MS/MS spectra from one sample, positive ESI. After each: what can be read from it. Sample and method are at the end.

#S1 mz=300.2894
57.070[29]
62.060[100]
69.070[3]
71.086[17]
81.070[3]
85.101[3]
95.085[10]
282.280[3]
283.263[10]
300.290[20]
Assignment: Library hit: Palmitoylethanolamide; C18H37NO2; [M+H]+; CCCCCCCCCCCCCCCC(=O)NCCO. In shorthand, NAE 16:0. The spectrum does not place double bonds or branches. (Organic acids and derivatives / Carboximidic acids and derivatives). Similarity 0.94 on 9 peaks. Collision energy 27.5.
Peaks: 57.070 C4H9+ | 62.060 C2H8NO+ | 69.070 C5H9+ | 71.086 C5H11+ | 81.070 C6H9+ | 85.101 C6H13+ | 95.085 C7H11+ | 283.263 C18H35O2+ | 300.290 C18H38NO2+ (precursor)

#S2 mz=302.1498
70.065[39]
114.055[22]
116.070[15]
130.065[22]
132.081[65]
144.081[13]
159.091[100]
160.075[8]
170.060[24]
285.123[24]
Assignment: [M+H]+ of C16H19N3O3. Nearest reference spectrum trp-pro, NC(Cc1c[nH]c2ccccc12)C(=O)N1CCCC1C(=O)O; the fit is partial, so an isomer is as likely. Compound class: Organic acids and derivatives > Carboxylic acids and derivatives. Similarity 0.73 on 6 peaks. Collision energy 27.5.
Peaks: 132.081 C9H10N+ | 144.081 C10H10N+ | 159.091 C10H11N2+ | 170.060 C11H8NO+ | 285.123 C16H17N2O3+

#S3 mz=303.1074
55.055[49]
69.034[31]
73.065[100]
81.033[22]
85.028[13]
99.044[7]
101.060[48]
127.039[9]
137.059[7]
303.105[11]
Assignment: Ion formula C13H19O8+; adduct and structure open. Estimated probability 0.96. Collision energy 27.5.
Peaks: 55.055 C4H7+ | 69.034 C4H5O+ | 73.065 C4H9O+ | 81.033 C5H5O+ | 85.028 C4H5O2+ | 99.044 C5H7O2+ | 101.060 C5H9O2+ | 127.039 C6H7O3+ | 137.059 C8H9O2+ | 303.105 C13H19O8+ (precursor)

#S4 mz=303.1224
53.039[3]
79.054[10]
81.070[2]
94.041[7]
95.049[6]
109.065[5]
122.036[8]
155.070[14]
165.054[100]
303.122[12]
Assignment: Ion C17H19O5+, likely [M+H]+ of C17H18O5; structure open. Estimated probability 0.79. Collision energy 27.5.
Peaks: 79.054 C6H7+ | 95.049 C6H7O+ | 109.065 C7H9O+ | 155.070 C8H11O3+ | 165.054 C9H9O3+ | 303.122 C17H19O5+ (precursor)

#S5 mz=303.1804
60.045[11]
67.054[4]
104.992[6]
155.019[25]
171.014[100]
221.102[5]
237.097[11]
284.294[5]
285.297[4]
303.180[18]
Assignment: No confident match or formula. Collision energy 27.5.

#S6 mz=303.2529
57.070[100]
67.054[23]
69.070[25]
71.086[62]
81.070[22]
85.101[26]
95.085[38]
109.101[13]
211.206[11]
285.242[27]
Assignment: [M+H]+ of MG 14:0, C17H34O4; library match, given at the level the spectrum supports. (monoacylglycerol). Collision energy 27.5.
Peaks: 57.070 C4H9+ | 67.054 C5H7+ | 69.070 C5H9+ | 71.086 C5H11+ | 81.070 C6H9+ | 85.101 C6H13+ | 95.085 C7H11+ | 109.101 C8H13+ | 211.206 C14H27O+ | 285.242 C17H33O3+

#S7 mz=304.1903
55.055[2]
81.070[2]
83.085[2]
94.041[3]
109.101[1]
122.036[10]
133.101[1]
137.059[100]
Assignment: Ion formula C18H26NO3+; adduct and structure open. Class: Phenols. Estimated probability 1.00. Collision energy 27.5.
Peaks: 122.036 C7H6O2+• | 137.059 C8H9O2+

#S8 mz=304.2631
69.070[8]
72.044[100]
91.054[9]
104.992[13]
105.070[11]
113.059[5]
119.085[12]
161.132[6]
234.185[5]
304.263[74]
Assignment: Ion C20H34NO+, likely [M+H]+ of C20H33NO; structure open. Estimated probability 0.95. Collision energy 27.5.
Peaks: 69.070 C5H9+ | 72.044 C3H6NO+ | 91.054 C7H7+ | 105.070 C8H9+ | 119.085 C9H11+ | 161.132 C12H17+ | 234.185 C15H24NO+ | 304.263 C20H34NO+ (precursor)

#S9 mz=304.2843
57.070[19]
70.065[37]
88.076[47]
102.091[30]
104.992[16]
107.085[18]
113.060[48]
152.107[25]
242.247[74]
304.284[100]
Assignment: Ion formula C17H38NO3+; adduct and structure open. Estimated probability 1.00. Collision energy 27.5.
Peaks: 57.070 C4H9+ | 107.085 C8H11+ | 113.060 C6H9O2+ | 242.247 C15H32NO+ | 304.284 C17H38NO3+ (precursor)

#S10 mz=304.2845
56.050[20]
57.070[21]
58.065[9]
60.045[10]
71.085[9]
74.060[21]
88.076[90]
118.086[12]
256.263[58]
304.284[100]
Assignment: Ion formula C17H38NO3+; adduct and structure open. Class: Organonitrogen compounds. Estimated probability 0.98. Collision energy 27.5.
Peaks: 56.050 C3H6N+ | 57.070 C4H9+ | 58.065 C3H8N+ | 60.045 C2H6NO+ | 71.085 C5H11+ | 74.060 C3H8NO+ | 88.076 C4H10NO+ | 118.086 C5H12NO2+ | 256.263 C16H34NO+ | 304.284 C17H38NO3+ (precursor)

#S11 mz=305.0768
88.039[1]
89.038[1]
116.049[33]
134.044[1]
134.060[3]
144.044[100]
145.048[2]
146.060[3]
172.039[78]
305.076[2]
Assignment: Ion C14H13N2O6+, likely [M+H]+ of C14H12N2O6; structure open. Class: Carboxylic acids and derivatives. Estimated probability 0.93. Collision energy 27.5.
Candidates, with the chance of each: N#CC(=Cc1ccc(O)cc1)C(=O)NC(CC(=O)O)C(=O)O as [M+H]+ (in silico) 11% | O=C(O)CC(NC(=O)CC1(O)C(=O)Nc2ccccc21)C(=O)O as [M+H-H2O]+ 4% | O=C(O)CC(NC(=O)CC1=c2ccccc2=NC1=O)C(=O)O as [M+H]+ (in silico) 4% | none of these 81%
Peaks: 116.049 C8H6N+ | 144.044 C9H6NO+ | 172.039 C10H6NO2+ | 305.076 C14H13N2O6+ (precursor)

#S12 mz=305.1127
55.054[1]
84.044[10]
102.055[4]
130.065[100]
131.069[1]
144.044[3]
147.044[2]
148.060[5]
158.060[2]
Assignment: Level 2: Indole-3-acetyl-L-glutamic acid | C15H16N2O5 | [M+H]+ | O=C(O)CCC(NC(=O)Cc1c[nH]c2ccccc12)C(=O)O. Compound class: Organic acids and derivatives / Carboxylic acids and derivatives. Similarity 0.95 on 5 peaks. Collision energy 27.5.
Peaks: 84.044 C4H6NO+ | 102.055 C4H8NO2+ | 130.065 C9H8N+ indolylmethyl (quinolinium) | 148.060 C5H10NO4+

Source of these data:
Study organism: Zea mays
MS platform: Q Exactive
Dataset: Reference metabolome of Zea mays, several tissues, redundant spectra removed
